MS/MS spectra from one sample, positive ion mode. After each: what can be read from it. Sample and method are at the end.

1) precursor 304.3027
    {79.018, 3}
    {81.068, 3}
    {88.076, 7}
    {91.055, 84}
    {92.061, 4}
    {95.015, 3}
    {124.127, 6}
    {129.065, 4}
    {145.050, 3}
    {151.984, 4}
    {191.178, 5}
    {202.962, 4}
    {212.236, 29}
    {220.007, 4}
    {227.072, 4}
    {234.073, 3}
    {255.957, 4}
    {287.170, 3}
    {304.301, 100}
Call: Composition C21H38N+; not identified further. (p = 0.94). Retention 224 s.

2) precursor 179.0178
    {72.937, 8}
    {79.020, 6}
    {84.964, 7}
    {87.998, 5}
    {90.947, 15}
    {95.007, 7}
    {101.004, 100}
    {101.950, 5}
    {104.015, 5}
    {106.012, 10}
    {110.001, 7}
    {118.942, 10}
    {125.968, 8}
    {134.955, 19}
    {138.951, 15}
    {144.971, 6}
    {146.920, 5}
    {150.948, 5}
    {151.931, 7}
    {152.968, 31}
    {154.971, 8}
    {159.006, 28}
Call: Composition C4H12NaO2S2+; not identified further. Another ion of the same compound would help confirm this. (p = 0.95). Retention 33 s.

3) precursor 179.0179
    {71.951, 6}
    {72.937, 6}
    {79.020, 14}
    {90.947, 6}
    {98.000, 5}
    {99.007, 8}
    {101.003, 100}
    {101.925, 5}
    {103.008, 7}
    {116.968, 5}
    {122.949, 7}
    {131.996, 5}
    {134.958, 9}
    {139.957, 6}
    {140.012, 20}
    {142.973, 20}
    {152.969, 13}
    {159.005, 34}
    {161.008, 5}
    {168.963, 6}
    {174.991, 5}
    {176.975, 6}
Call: Composition C4H12NaO2S2+; not identified further. Another ion of the same compound would help confirm this. (p = 0.91). Retention 36 s.

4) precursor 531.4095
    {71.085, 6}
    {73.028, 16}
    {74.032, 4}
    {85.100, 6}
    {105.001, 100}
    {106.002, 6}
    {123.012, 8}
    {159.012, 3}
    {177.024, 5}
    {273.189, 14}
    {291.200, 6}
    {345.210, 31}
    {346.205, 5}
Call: Ion C30H59O5S+, likely [M+H]+ of C30H58O5S; structure open. Likely class: Carboxylic acids and derivatives. (p = 0.98). Retention 353 s.
Chance of each structure for C30H58O5S [M+H]+: Didodecyl 3,3'-sulphinylbispropionate, CCCCCCCCCCCCOC(=O)CC[S+]([O-])CCC(=O)OCCCCCCCCCCCC (0.44); CCCCCCCCCCCCOC(=O)CCSCCC(=O)OCCCCCCC(O)CCCCC (0.04); CCCCCCCCCCCCOC(=O)CCSCC(O)C(=O)OCCCCCCCCCCCC (0.03); CCCCCCCCCCCCOC(=O)CCSCCC(=O)OCCCCCCCCCCCCO (in silico) (0.03); not listed (0.46)

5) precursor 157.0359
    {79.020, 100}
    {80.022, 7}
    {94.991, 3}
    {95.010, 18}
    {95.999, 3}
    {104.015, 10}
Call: Composition C4H13O2S2+; not identified further. (p = 0.97). Retention 178 s.

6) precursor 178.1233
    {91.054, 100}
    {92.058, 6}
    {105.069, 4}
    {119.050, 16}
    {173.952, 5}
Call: Composition C11H16NO+; not identified further. (p = 0.99). Retention 268 s.
Chance of each structure for C11H16NO [M]+: (2-formylphenyl)methyl-trimethylazanium, C[N+](C)(C)Cc1ccccc1C=O (0.26); (4-formylphenyl)methyl-trimethylazanium, C[N+](C)(C)Cc1ccc(C=O)cc1 (0.25); trimethyl-(2-oxo-1-phenylethyl)azanium, C[N+](C)(C)C(C=O)c1ccccc1 (0.05); trimethyl(phenacyl)azanium, C[N+](C)(C)CC(=O)c1ccccc1 (0.05); not listed (0.39)

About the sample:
Mass spectrometer: Maxis II HD Bruker q-TOF
Run type: blank
Project: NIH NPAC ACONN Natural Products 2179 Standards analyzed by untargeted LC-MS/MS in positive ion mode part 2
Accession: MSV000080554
